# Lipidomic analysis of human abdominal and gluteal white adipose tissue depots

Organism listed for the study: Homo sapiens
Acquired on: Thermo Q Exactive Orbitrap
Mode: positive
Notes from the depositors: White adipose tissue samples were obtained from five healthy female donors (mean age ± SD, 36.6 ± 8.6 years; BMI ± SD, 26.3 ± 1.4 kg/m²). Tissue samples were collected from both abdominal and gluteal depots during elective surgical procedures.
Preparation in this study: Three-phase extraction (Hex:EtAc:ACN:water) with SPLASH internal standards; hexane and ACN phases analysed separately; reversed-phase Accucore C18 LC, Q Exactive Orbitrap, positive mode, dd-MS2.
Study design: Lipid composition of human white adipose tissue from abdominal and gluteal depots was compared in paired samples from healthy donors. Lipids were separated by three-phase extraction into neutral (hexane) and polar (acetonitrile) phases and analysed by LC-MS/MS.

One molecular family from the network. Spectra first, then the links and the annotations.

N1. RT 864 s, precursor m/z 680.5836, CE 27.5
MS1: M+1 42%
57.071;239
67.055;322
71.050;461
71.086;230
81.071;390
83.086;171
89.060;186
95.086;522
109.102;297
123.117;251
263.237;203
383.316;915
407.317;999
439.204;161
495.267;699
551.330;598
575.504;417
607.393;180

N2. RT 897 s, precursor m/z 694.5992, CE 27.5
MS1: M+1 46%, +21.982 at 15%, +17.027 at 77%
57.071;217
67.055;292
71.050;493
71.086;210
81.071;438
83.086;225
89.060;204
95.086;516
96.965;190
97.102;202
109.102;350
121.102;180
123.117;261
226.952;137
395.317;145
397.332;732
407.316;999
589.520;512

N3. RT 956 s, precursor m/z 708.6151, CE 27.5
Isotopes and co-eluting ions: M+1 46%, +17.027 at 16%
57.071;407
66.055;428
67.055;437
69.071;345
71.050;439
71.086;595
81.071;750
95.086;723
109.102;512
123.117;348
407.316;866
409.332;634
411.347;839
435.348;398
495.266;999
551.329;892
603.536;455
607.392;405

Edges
N1 to N2: +14.016, +CH2
N1 to N3: +28.031, +C2H4

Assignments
N1: Best ion formula, uncertain: C41H78NO6+.
N2: The ion is C42H80NO6+. Likely class: Glycerolipids. (p = 0.94)
N3: triacylglycerol; TG 40:2; C43H78O6; [M+NH4]+. Sum composition; the individual chains are not resolved.
